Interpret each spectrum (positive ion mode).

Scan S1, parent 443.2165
70.0651 (584) C4H8N+
185.1070 (144) C12H13N2+
188.0702 (261) C11H10NO2+
236.1301 (306) C16H16N2+•
237.1374 (261) C16H17N2+
254.1167 (125) C16H16NO2+
254.1411 (314) C16H18N2O+•
255.1484 (774) C16H19N2O+
256.1522 (163)
272.1276 (208) C16H18NO3+
296.1272 (112) C18H18NO3+
312.1584 (124) C19H22NO3+
314.1382 (223) C18H20NO4+
338.1378 (161) C20H20NO4+
356.1482 (999) C20H22NO5+
357.1516 (143)
425.2062 (566) C24H29N2O5+
443.2143 (832) C24H31N2O6+ precursor
Ion formula probably C24H31N2O6+. Elutes at 4.0 min.

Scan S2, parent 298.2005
55.0544 (51) C4H7+
67.0542 (38) C5H7+
70.0651 (65)
71.0490 (84) C4H7O+
81.0697 (49) C6H9+
82.0649 (63) C5H8N+
95.0853 (29) C7H11+
97.1010 (85) C7H13+
100.0754 (720) C5H10NO+
116.0703 (32) C5H10NO2+
118.0859 (886) C5H12NO2+
125.0958 (128) C8H13O+
144.0652 (200) C6H10NO3+
156.1015 (121) C8H14NO2+
212.1430 (120)
280.1901 (353) C16H26NO3+
281.1936 (34)
298.2004 (999) C16H28NO4+ precursor
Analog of 1-[2-(hydroxymethyl)pyrrolidin-1-yl]-2-methyldec-8-ene-1,3-dione (CC=CCCCCC(=O)C(C)C(=O)N1CCCC1CO); mass difference +15.9949, +O. So [M+H]+ of C16H27NO4. Suggests an extra oxygen (hydroxylated or oxidized form). The formula is firmer than the structure. Elutes at 4.2 min.

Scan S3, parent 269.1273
70.0650 (686) C4H8N+
71.0684 (41)
81.0697 (23)
86.0598 (25)
96.0442 (31)
125.0958 (33)
126.0910 (45) C7H12NO+
136.0615 (57)
139.0750 (27)
167.0699 (64)
210.1120 (36)
214.0732 (999) C12H10N2O2+•
215.0772 (75)
235.1221 (44)
237.1381 (106)
250.1798 (61)
254.1409 (75)
269.1278 (616) C16H17N2O2+ precursor
The ion is C16H17N2O2+. This ion alone may not settle the call. Elutes at 3.3 min.

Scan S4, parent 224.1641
70.0651 (199) C4H8N+
81.0697 (46) C6H9+
84.0806 (42) C5H10N+
95.0853 (34)
98.0599 (34)
107.0853 (37)
109.1010 (59) C8H13+
122.0598 (30)
123.0802 (64) C8H11O+
126.0911 (33)
136.0755 (30)
138.0911 (41) C8H12NO+
152.1067 (103) C9H14NO+
164.1065 (37)
178.1586 (36)
206.1535 (999) C13H20NO+
207.1568 (69)
224.1639 (246) C13H22NO2+ precursor
Ion C13H22NO2+, likely [M+H]+ of C13H21NO2; structure open. Elutes at 4.0 min.

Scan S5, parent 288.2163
70.0651 (689) C4H8N+
71.0490 (772) C4H7O+
81.0697 (410) C6H9+
86.0598 (133) C4H8NO+
88.0755 (394) C4H10NO+
95.0853 (346) C7H11+
106.0860 (999) C4H12NO2+
107.0848 (102) C8H11+
109.1010 (162) C8H13+
132.0653 (199) C5H10NO3+
137.1322 (175) C10H17+
147.1165 (149) C11H15+
196.1117 (103)
200.1430 (257) C14H18N+
252.1951 (387) C15H26NO2+
256.1326 (193)
270.2058 (804) C15H28NO3+
288.2161 (698) C15H30NO4+ precursor
The ion is C15H30NO4+. Elutes at 4.0 min.

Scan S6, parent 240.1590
55.0544 (111) C4H7+
67.0542 (146) C5H7+
70.0650 (112) C4H8N+
83.0853 (126) C6H11+
84.0806 (534) C5H10N+
85.0646 (156) C5H9O+
93.0697 (173) C7H9+
100.0755 (158) C5H10NO+
102.0911 (999) C5H12NO+
111.0802 (236) C7H11O+
128.0703 (304) C6H10NO2+
168.1015 (684) C9H14NO2+
180.1014 (170) C10H14NO2+
194.1171 (116) C11H16NO2+
198.1121 (571) C10H16NO3+
199.1154 (170)
208.0963 (127)
240.1588 (794) C13H22NO3+ precursor
The ion is C13H22NO3+. Elutes at 3.8 min.

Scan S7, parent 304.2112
67.0542 (27) C5H7+
69.0334 (27) C4H5O+
81.0697 (155) C6H9+
86.0598 (999) C4H8NO+
87.0631 (25)
95.0853 (128) C7H11+
104.0704 (177) C4H10NO2+
105.0693 (35)
107.0853 (52)
109.1010 (83)
113.0594 (208) C6H9O2+
130.0496 (97) C5H8NO3+
137.1323 (69)
147.1164 (80)
165.1270 (42) C11H17O+
204.0652 (30)
268.1902 (131) C15H26NO3+
286.2007 (90) C15H28NO4+
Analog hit: 3-hydroxynonanoyl GABA | CCCCCCC(O)CC(=O)NCCCC(=O)O | [M+H]+ | delta +44.0262 | +C2H4O. Likely C15H29NO5, observed as [M+H]+. The formula is firmer than the structure. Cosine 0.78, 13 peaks. Elutes at 3.9 min.

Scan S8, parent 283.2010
68.0494 (190) C4H6N+
70.0651 (23)
74.0599 (45) C3H8NO+
81.0697 (45) C6H9+
86.0598 (999) C4H8NO+
87.0631 (22)
94.0285 (26)
95.0853 (22)
103.0864 (40) C4H11N2O+
107.0853 (50) C8H11+
125.0958 (63) C8H13O+
135.1165 (41) C10H15+
153.1269 (45) C10H17O+
163.1113 (56) C11H15O+
181.1219 (130) C11H17O2+
198.1485 (31)
266.1743 (51) C15H24NO3+
283.2010 (88) C15H27N2O3+ precursor
The ion is C15H27N2O3+. Elutes at 3.7 min.

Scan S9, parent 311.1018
81.0697 (38)
84.0806 (62)
99.0802 (49)
102.0911 (31)
120.0441 (201) C7H6NO+
128.0702 (26)
132.0440 (61) C8H6NO+
136.0755 (24) C8H10NO+
146.0232 (999)
147.0267 (40)
164.0337 (27)
177.0654 (606) C9H9N2O2+
178.0690 (26)
224.0702 (60) C14H10NO2+
252.0650 (106) C15H10NO3+
280.0597 (40) C16H10NO4+
294.1691 (68)
311.1007 (69) C17H15N2O4+ precursor
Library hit: Cyclopenol; C17H14N2O4; [M+H]+; CN1C(=O)c2ccccc2NC(=O)C12OC2c1cccc(O)c1. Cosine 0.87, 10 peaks. Elutes at 3.4 min.

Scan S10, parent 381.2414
67.0542 (128) C5H7+
81.0697 (251) C6H9+
93.0697 (145) C7H9+
95.0853 (443) C7H11+
99.0802 (183) C6H11O+
107.0853 (142) C8H11+
109.0646 (245) C7H9O+
119.0853 (116) C9H11+
121.1010 (109) C9H13+
137.0594 (237) C8H9O2+
145.1009 (130) C11H13+
177.0542 (178) C10H9O3+
209.1326 (109) C16H17+
285.1476 (397) C18H21O3+
335.2353 (114) C24H31O+
345.2213 (135) C25H29O+
363.2308 (570) C25H31O2+
381.2415 (999) C25H33O3+ precursor
The ion is C25H33O3+. Elutes at 3.7 min.

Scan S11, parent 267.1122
70.0650 (197) C4H8N+
95.0853 (23)
96.0442 (28)
126.0913 (13)
195.0913 (100) C13H11N2+
196.0968 (14)
208.0616 (17)
209.0704 (19)
223.0860 (999) C14H11N2O+
224.0896 (96)
237.1015 (66) C15H13N2O+
239.1172 (18)
247.1333 (14)
248.1642 (16)
249.1015 (172) C16H13N2O+
250.1055 (17)
250.1792 (12)
267.1122 (852) C16H15N2O2+ precursor
The ion is C16H15N2O2+. Elutes at 3.3 min.

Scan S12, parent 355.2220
58.0653 (17)
70.0651 (23)
86.0598 (999) C4H8NO+
87.0631 (23)
94.0650 (28)
100.0755 (31)
112.0754 (719) C6H10NO+
113.0787 (30)
125.0958 (24)
129.1019 (27)
146.0807 (24)
158.0808 (424) C7H12NO3+
159.0842 (16)
175.1075 (17)
181.1221 (36)
266.1745 (114) C15H24NO3+
309.2165 (98) C17H29N2O3+
355.2229 (93) C18H31N2O5+ precursor
Ion formula probably C18H31N2O5+. Elutes at 3.8 min.

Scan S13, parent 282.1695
69.0698 (54) C5H9+
70.0651 (999) C4H8N+
86.0598 (76) C4H8NO+
93.0697 (72) C7H9+
96.0442 (282) C5H6NO+
97.0646 (67) C6H9O+
121.0645 (71) C8H9O+
139.0751 (88) C8H11O2+
149.0958 (87)
152.0702 (50) C8H10NO2+
170.0444 (74)
177.0906 (83) C11H13O2+
179.1064 (51) C11H15O2+
195.1013 (90) C11H15O3+
222.1481 (76) C13H20NO2+
246.1483 (145) C15H20NO2+
264.1592 (204) C15H22NO3+
282.1694 (84) C15H24NO4+ precursor
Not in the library, but it fragments like *N1C=CCC1 with * = one 11:1;O3 acyl chain offset by -2.0157 = -H2. Ion C15H24NO4+, neutral C15H23NO4. Treat the relationship as a lead only. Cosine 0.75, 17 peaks. Elutes at 3.3 min.

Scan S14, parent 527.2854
72.0807 (397) C4H10N+
107.0488 (15)
119.0490 (16)
120.0805 (36)
121.0646 (16)
136.0754 (999) C8H10NO+
137.0790 (47)
166.0859 (72) C9H12NO2+
171.1487 (306) C9H19N2O+
172.1524 (15)
199.1437 (169) C10H19N2O2+
206.0808 (24)
235.1435 (58) C13H19N2O2+
263.1387 (25)
312.1220 (21)
329.1487 (252) C18H21N2O4+
330.1522 (29)
362.2065 (20)
Ion C28H39N4O6+, likely [M+H]+ of C28H38N4O6; structure open. Elutes at 3.9 min.
Possible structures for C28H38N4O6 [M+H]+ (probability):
  0.20 CC(C)C(N)C(=O)NC(C(=O)NC(Cc1ccc(O)cc1)C(=O)NC(Cc1ccccc1)C(=O)O)C(C)C (in silico)
  0.12 Bilaid C, CC(C)C(NC(=O)C(N)Cc1ccc(O)cc1)C(=O)NC(C(=O)NC(Cc1ccccc1)C(=O)O)C(C)C
  0.68 other

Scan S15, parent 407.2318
70.0650 (22)
72.0807 (30)
81.0697 (29)
84.0806 (52) C5H10N+
88.0755 (75) C4H10NO+
109.0645 (952) C7H9O+
110.0678 (39)
153.0906 (129) C9H13O2+
184.0989 (19)
221.1062 (17)
236.1301 (109) C16H16N2+•
237.1355 (17)
254.1407 (210) C16H18N2O+•
255.1473 (67)
260.1061 (17)
306.1479 (18)
389.2213 (83) C25H29N2O2+
407.2316 (999) C25H31N2O3+ precursor
Ion C25H31N2O3+, likely [M+H]+ of C25H30N2O3; structure open. Elutes at 3.9 min.

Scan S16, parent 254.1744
67.0542 (72) C5H7+
69.0698 (358) C5H9+
70.0650 (287) C4H8N+
84.0806 (999) C5H10N+
85.0646 (201) C5H9O+
96.0442 (101)
100.0755 (78) C5H10NO+
102.0911 (935) C5H12NO+
127.1114 (142) C8H15O+
128.0703 (614) C6H10NO2+
140.1066 (164) C8H14NO+
167.0699 (116)
190.1219 (96)
195.1375 (73)
218.1170 (110)
227.1271 (71)
236.1638 (419) C14H22NO2+
254.1744 (939) C14H24NO3+ precursor
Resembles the [M+H]+ spectrum of 1-[2-(hydroxymethyl)pyrrolidin-1-yl]-2-methyldec-8-ene-1,3-dione (CC=CCCCCC(=O)C(C)C(=O)N1CCCC1CO, m/z 282.2064); the precursor differs by -C2H4. Formula C14H23NO3, [M+H]+. The scaffold is a hypothesis. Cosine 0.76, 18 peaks. Elutes at 4.0 min.

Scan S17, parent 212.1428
57.0700 (40) C4H9+
81.0697 (10) C6H9+
109.1008 (9) C8H13+
135.1164 (9) C10H15+
144.0804 (19) C10H10N+
154.0646 (20) C11H8N+
156.0805 (39) C11H10N+
157.0888 (9)
168.0803 (40) C12H10N+
169.0881 (102) C12H11N+•
170.0808 (22)
170.0957 (153) C12H12N+
171.0995 (11)
182.0959 (20) C13H12N+
183.1038 (77) C13H13N+•
184.1113 (18) C13H14N+
197.1194 (73) C14H15N+•
212.1429 (999) C15H18N+ precursor
The ion is C15H18N+. Elutes at 4.2 min.

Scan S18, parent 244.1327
68.0494 (98) C4H6N+
70.0650 (59) C4H8N+
91.0539 (9)
93.0697 (14) C7H9+
96.0441 (314) C5H6NO+
97.0474 (9)
105.0696 (15) C8H9+
119.0852 (77) C9H11+
121.1009 (34) C9H13+
147.0800 (268) C10H11O+
148.0835 (16)
149.0957 (21) C10H13O+
175.0749 (155) C11H11O2+
176.0785 (10)
201.1276 (11)
216.1377 (125) C14H18NO+
217.1409 (12)
244.1325 (999) C15H18NO2+ precursor
The ion is C15H18NO2+. Elutes at 3.9 min.

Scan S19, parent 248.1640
68.0494 (43) C4H6N+
70.0650 (640) C4H8N+
79.0541 (52) C6H7+
81.0697 (464) C6H9+
83.0489 (42) C5H7O+
95.0853 (283) C7H11+
96.0441 (999) C5H6NO+
119.0852 (36)
123.0801 (334) C8H11O+
133.1008 (59) C10H13+
151.1113 (37)
152.0702 (242) C8H10NO2+
168.1015 (56) C9H14NO2+
179.1062 (86) C11H15O2+
180.1014 (823) C10H14NO2+
181.1050 (45)
189.1634 (90) C14H21+
248.1638 (486) C15H22NO2+ precursor
The ion is C15H22NO2+. Class: Organooxygen compounds. Elutes at 4.3 min.

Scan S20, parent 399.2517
81.0698 (135) C6H9+
93.0697 (197) C7H9+
95.0853 (277) C7H11+
97.0646 (999) C6H9O+
99.0802 (162)
105.0697 (137) C8H9+
107.0853 (174) C8H11+
111.0802 (300) C7H11O+
119.0853 (130) C9H11+
131.0853 (147) C10H11+
133.1010 (149) C10H13+
143.0853 (120) C11H11+
145.1009 (221) C11H13+
155.0851 (145)
173.0955 (122) C12H13O+
363.2311 (244) C25H31O2+
381.2412 (324) C25H33O3+
399.2523 (875) C25H35O4+ precursor
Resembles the [M+H-H2O]+ spectrum of Prorenoate (CC12CCC(=O)C=C1C1CC1C1C2CCC2(C)C1CCC2(O)CCC(=O)O, m/z 355.2268); the precursor differs by +C2H4O. That gives C25H35O4+. The formula is firmer than the structure. Elutes at 3.7 min.

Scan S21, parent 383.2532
58.0653 (17)
86.0598 (939) C4H8NO+
87.0630 (22)
122.0962 (36)
125.0957 (21)
128.1067 (36)
140.1066 (999) C8H14NO+
141.1102 (45)
157.1332 (45) C8H17N2O+
174.1122 (17)
181.1217 (31)
186.1121 (332) C9H16NO3+
187.1156 (17)
266.1744 (145) C15H24NO3+
267.1776 (16)
337.2476 (294) C19H33N2O3+
338.2507 (34)
383.2525 (162) C20H35N2O5+ precursor
Ion C20H35N2O5+, likely [M+H]+ of C20H34N2O5; structure open. Class: Carboxylic acids and derivatives. Elutes at 4.1 min.

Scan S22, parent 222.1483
84.0806 (162) C5H10N+
86.0598 (19)
91.0540 (35)
93.0697 (238) C7H9+
95.0488 (11)
102.0911 (89) C5H12NO+
103.0540 (19)
111.0438 (20)
119.0489 (12)
119.0852 (14)
121.0645 (999) C8H9O+
122.0678 (37)
147.1164 (15)
175.1113 (20)
178.1221 (11)
181.0855 (37)
182.0829 (12)
222.1482 (175) C13H20NO2+ precursor
The ion is C13H20NO2+. Elutes at 4.3 min.

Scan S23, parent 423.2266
70.0651 (41) C4H8N+
72.0807 (67) C4H10N+
100.0755 (61) C5H10NO+
215.1177 (71) C13H15N2O+
236.1306 (48) C16H16N2+•
253.1329 (46) C16H17N2O+
254.1409 (69) C16H18N2O+•
263.1535 (49) C18H19N2+
272.1473 (47)
281.1643 (383) C18H21N2O+
307.1791 (76) C20H23N2O+
308.1868 (53) C20H24N2O+•
325.1896 (75) C20H25N2O2+
362.1696 (47)
387.2062 (96) C25H27N2O2+
405.2163 (400) C25H29N2O3+
406.2194 (83)
423.2275 (999) C25H31N2O4+ precursor
Ion C25H31N2O4+, likely [M+H]+ of C25H30N2O4; structure open. Elutes at 3.3 min.

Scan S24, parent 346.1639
70.0651 (70) C4H8N+
176.0702 (104) C10H10NO2+
200.0703 (329) C12H10NO2+
202.0858 (181) C12H12NO2+
226.0858 (999) C14H12NO2+
227.0891 (77)
228.0650 (43) C13H10NO3+
252.1014 (284) C16H14NO2+
257.0804 (53) C15H13O4+
258.0841 (37)
270.1119 (172) C16H16NO3+
299.0905 (54)
300.0940 (59)
310.1429 (46) C19H20NO3+
327.0848 (40)
328.0923 (52)
328.1533 (256) C19H22NO4+
346.1639 (489) C19H24NO5+ precursor
Ion C19H24NO5+, likely [M+H]+ of C19H23NO5; structure open. Elutes at 4.0 min.

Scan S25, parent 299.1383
59.0493 (181) C3H7O+
70.0650 (394) C4H8N+
81.0697 (72) C6H9+
84.0806 (192) C5H10N+
95.0853 (78) C7H11+
102.0547 (201) C4H8NO2+
102.0911 (105) C5H12NO+
128.0702 (72) C6H10NO2+
147.0436 (267) C9H7O2+
211.0861 (317) C13H11N2O+
223.0860 (555) C14H11N2O+
249.1015 (999) C16H13N2O+
250.1050 (94)
262.1794 (123)
271.1434 (102) C16H19N2O2+
280.1898 (169)
281.1277 (449) C17H17N2O2+
299.1376 (195) C17H19N2O3+ precursor
Ion C17H19N2O3+, likely [M+H]+ of C17H18N2O3; structure open. Elutes at 4.0 min.

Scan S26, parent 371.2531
70.0651 (28)
74.0963 (34)
81.0698 (23)
84.0443 (33)
86.0599 (999) C4H8NO+
87.0439 (61) C4H7O2+
87.0632 (37)
109.1010 (27)
110.0599 (37)
128.0705 (27)
147.1165 (23)
154.0859 (474) C8H12NO2+
155.0895 (45)
156.0652 (119) C7H10NO3+
172.0965 (413) C8H14NO3+
173.0999 (27)
268.1901 (41) C15H26NO3+
371.2534 (175) C19H35N2O5+ precursor
Ion formula probably C19H35N2O5+. Elutes at 3.8 min.

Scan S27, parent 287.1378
68.0494 (71) C4H6N+
70.0650 (507) C4H8N+
85.0646 (45) C5H9O+
113.0594 (217) C6H9O2+
125.0957 (36) C8H13O+
126.0911 (56) C7H12NO+
130.0648 (37) C9H8N+
173.0593 (55) C11H9O2+
175.0862 (227) C10H11N2O+
182.0647 (189)
199.0498 (67) C11H7N2O2+
219.0760 (45) C11H11N2O3+
227.0813 (82) C13H11N2O2+
230.0677 (102) C12H10N2O3+•
255.1122 (754) C15H15N2O2+
256.1156 (62)
269.1277 (129) C16H17N2O2+
287.1383 (999) C16H19N2O3+ precursor
Ion C16H19N2O3+, likely [M+H]+ of C16H18N2O3; structure open. Elutes at 3.5 min.
Possible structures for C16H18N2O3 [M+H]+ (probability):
  0.07 CCC(C)C1(OC)NC(=O)c2c1[nH]c1ccccc1c2=O (in silico)
  0.04 COC1(C(C)C)NC(=O)c2c1n(C)c1ccccc1c2=O (in silico)
  0.04 Quinolactacin C, CCC(C)C1(O)NC(=O)c2c1n(C)c1ccccc1c2=O
  0.85 other

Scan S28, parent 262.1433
68.0494 (225) C4H6N+
70.0650 (999) C4H8N+
93.0696 (39)
96.0441 (935) C5H6NO+
105.0696 (52) C8H9+
119.0852 (162) C9H11+
120.0805 (79) C8H10N+
121.1008 (71) C9H13+
137.0594 (68) C8H9O2+
147.0800 (388) C10H11O+
149.0957 (159) C10H13O+
165.0906 (105) C10H13O2+
175.0749 (174) C11H11O2+
193.0855 (45) C11H13O3+
216.1377 (404) C14H18NO+
244.1326 (674) C15H18NO2+
245.1361 (66)
262.1440 (243) C15H20NO3+ precursor
The ion is C15H20NO3+. Elutes at 3.9 min.

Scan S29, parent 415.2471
81.0697 (395) C6H9+
93.0697 (405) C7H9+
95.0853 (504) C7H11+
97.0646 (304) C6H9O+
105.0697 (277) C8H9+
107.0853 (472) C8H11+
113.0594 (316) C6H9O2+
119.0853 (348) C9H11+
131.0852 (379) C10H11+
133.1009 (377) C10H13+
143.0852 (439) C11H11+
145.1008 (412) C11H13+
171.0800 (318) C12H11O+
189.0902 (313) C12H13O2+
213.1268 (282) C15H17O+
265.1581 (729) C19H21O+
283.1685 (999) C19H23O2+
415.2480 (838) C25H35O5+ precursor
The ion is C25H35O5+. Elutes at 3.9 min.

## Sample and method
Species named by the depositors: Alternaria
Instrument: Q Exactive
Study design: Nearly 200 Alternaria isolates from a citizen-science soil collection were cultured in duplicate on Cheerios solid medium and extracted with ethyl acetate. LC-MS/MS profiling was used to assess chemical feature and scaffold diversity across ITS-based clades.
Sample metadata: time: 3 weeks; material: fungal culture extract; extract: ethyl acetate; method: C18 reverse phase, positive ESI, Q Exactive
Data set: Chemical and Genetic Fungal Diversity
